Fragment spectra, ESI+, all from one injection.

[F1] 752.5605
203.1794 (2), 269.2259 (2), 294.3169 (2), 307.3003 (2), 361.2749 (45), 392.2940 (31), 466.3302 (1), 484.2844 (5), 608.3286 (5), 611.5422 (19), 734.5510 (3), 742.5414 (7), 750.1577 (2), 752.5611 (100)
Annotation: Composition C43H79NO7P+; not identified further. Class: Glycerophospholipids. Retention 437 s.
Assigned peaks: 752.5611: C43H79NO7P+ (precursor); 734.5510: C43H77NO6P+; 611.5422: C41H71O3+; 484.2844: C25H43NO6P+; 361.2749: C23H37O3+; 307.3003: C21H39O+; 269.2259: C20H29+; 203.1794: C15H23+

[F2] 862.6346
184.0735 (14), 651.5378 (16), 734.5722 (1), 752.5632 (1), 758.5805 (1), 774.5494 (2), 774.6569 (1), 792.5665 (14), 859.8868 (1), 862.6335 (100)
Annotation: phosphatidylcholine; PC 42:6; C50H88NO8P; [M+H]+. Sum composition; the individual chains are not resolved. Retention 438 s.
Assigned peaks: 862.6335: C50H89NO8P+ (precursor); 792.5665: C49H79NO5P+; 651.5378: C43H71O4+; 184.0735: C5H15NO4P+

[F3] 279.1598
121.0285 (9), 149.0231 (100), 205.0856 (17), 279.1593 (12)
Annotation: Ion C16H23O4+, likely [M+H]+ of C16H22O4; structure open. Retention 452 s.
Ranked candidates for C16H22O4 [M+H]+: Octyl hydrogen phthalate, CCCCCCCCOC(=O)c1ccccc1C(=O)O (0.30); Dibutyl phthalate, CCCCOC(=O)c1ccccc1C(=O)OCCCC (0.12); Diisobutyl phthalate, CC(C)COC(=O)c1ccccc1C(=O)OCC(C)C (0.06); Butyl isobutyl phthalate, CCCCOC(=O)c1ccccc1C(=O)OCC(C)C (0.04); not listed (0.48)
Assigned peaks: 279.1593: C16H23O4+ (precursor); 205.0856: C12H13O3+; 149.0231: C8H5O3+; 121.0285: C7H5O2+

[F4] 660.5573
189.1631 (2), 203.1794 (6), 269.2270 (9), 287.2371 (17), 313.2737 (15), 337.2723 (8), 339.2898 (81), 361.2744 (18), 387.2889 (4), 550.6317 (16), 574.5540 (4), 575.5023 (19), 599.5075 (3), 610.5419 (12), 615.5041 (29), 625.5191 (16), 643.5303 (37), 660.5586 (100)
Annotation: [M+NH4]+ of DG 18:1_20:4, C41H70O5 (rule-based lipid annotation). Retention 454 s.
Assigned peaks: 660.5586: C41H74NO5+ (precursor); 643.5303: C41H71O5+; 625.5191: C41H69O4+; 610.5419: C37H72NO5+; 575.5023: C37H67O4+; 574.5540: C38H72NO2+; 387.2889: C25H39O3+; 361.2744: C23H37O3+; 339.2898: C21H39O3+; 337.2723: C21H37O3+; 313.2737: C19H37O3+; 287.2371: C20H31O+; 269.2270: C20H29+; 203.1794: C15H23+

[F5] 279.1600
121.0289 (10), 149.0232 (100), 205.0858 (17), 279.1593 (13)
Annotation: Ion C16H23O4+, likely [M+H]+ of C16H22O4; structure open. Retention 482 s.
Ranked candidates for C16H22O4 [M+H]+: Octyl hydrogen phthalate, CCCCCCCCOC(=O)c1ccccc1C(=O)O (0.47); Dibutyl phthalate, CCCCOC(=O)c1ccccc1C(=O)OCCCC (0.09); Diisobutyl phthalate, CC(C)COC(=O)c1ccccc1C(=O)OCC(C)C (0.03); Butyl isobutyl phthalate, CCCCOC(=O)c1ccccc1C(=O)OCC(C)C (0.03); not listed (0.38)
Assigned peaks: 279.1593: C16H23O4+ (precursor); 205.0858: C12H13O3+; 149.0232: C8H5O3+; 121.0289: C7H5O2+

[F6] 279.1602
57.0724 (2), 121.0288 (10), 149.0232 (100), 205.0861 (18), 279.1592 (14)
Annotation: Ion C16H23O4+, likely [M+H]+ of C16H22O4; structure open. Class: Benzene and substituted derivatives. Retention 515 s.
Ranked candidates for C16H22O4 [M+H]+: Octyl hydrogen phthalate, CCCCCCCCOC(=O)c1ccccc1C(=O)O (0.47); Dibutyl phthalate, CCCCOC(=O)c1ccccc1C(=O)OCCCC (0.09); Butyl isobutyl phthalate, CCCCOC(=O)c1ccccc1C(=O)OCC(C)C (0.03); not listed (0.41)
Assigned peaks: 279.1592: C16H23O4+ (precursor); 205.0861: C12H13O3+; 149.0232: C8H5O3+; 121.0288: C7H5O2+

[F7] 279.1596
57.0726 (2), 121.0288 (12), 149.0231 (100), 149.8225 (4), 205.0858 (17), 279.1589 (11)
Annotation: Ion C16H23O4+, likely [M+H]+ of C16H22O4; structure open. Class: Benzene and substituted derivatives. Retention 533 s.
Ranked candidates for C16H22O4 [M+H]+: Octyl hydrogen phthalate, CCCCCCCCOC(=O)c1ccccc1C(=O)O (0.49); Dibutyl phthalate, CCCCOC(=O)c1ccccc1C(=O)OCCCC (0.10); Diisobutyl phthalate, CC(C)COC(=O)c1ccccc1C(=O)OCC(C)C (0.03); not listed (0.38)
Assigned peaks: 279.1589: C16H23O4+ (precursor); 205.0858: C12H13O3+; 149.0231: C8H5O3+; 121.0288: C7H5O2+

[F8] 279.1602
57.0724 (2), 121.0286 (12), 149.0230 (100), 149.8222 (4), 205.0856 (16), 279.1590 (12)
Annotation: Ion C16H23O4+, likely [M+H]+ of C16H22O4; structure open. Retention 551 s.
Ranked candidates for C16H22O4 [M+H]+: Octyl hydrogen phthalate, CCCCCCCCOC(=O)c1ccccc1C(=O)O (0.49); Dibutyl phthalate, CCCCOC(=O)c1ccccc1C(=O)OCCCC (0.09); Diisobutyl phthalate, CC(C)COC(=O)c1ccccc1C(=O)OCC(C)C (0.04); not listed (0.38)
Assigned peaks: 279.1590: C16H23O4+ (precursor); 205.0856: C12H13O3+; 149.0230: C8H5O3+; 121.0286: C7H5O2+

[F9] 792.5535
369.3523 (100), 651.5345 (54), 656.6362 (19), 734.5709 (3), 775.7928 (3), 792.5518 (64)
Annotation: phosphatidylethanolamine; PE 40:6; C45H78NO8P; [M+H]+. Sum composition; the individual chains are not resolved. Retention 664 s.
Assigned peaks: 792.5518: C45H79NO8P+ (precursor); 651.5345: C43H71O4+; 369.3523: C27H45+

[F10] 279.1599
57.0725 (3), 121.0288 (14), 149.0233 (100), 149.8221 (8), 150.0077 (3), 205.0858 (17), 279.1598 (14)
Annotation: Ion C16H23O4+, likely [M+H]+ of C16H22O4; structure open. Retention 668 s.
Ranked candidates for C16H22O4 [M+H]+: Octyl hydrogen phthalate, CCCCCCCCOC(=O)c1ccccc1C(=O)O (0.44); Dibutyl phthalate, CCCCOC(=O)c1ccccc1C(=O)OCCCC (0.19); Diisobutyl phthalate, CC(C)COC(=O)c1ccccc1C(=O)OCC(C)C (0.05); not listed (0.32)
Assigned peaks: 279.1598: C16H23O4+ (precursor); 205.0858: C12H13O3+; 149.0233: C8H5O3+; 121.0288: C7H5O2+

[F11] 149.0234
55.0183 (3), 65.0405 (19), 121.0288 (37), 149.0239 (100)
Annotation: Composition C8H5O3+; not identified further. Retention 1003 s.
Assigned peaks: 149.0239: C8H5O3+ (precursor); 121.0288: C7H5O2+

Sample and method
Organism or sample type: Mus musculus
Sample metadata: time: 1 year old; material: retinal tissue; genotype: Abca1/Abcg1 double knockout, rod specific
Project: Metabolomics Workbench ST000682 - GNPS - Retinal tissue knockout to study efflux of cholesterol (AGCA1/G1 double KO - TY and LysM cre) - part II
Tags: Metabolomics Workbench, ST000682, MS analysis
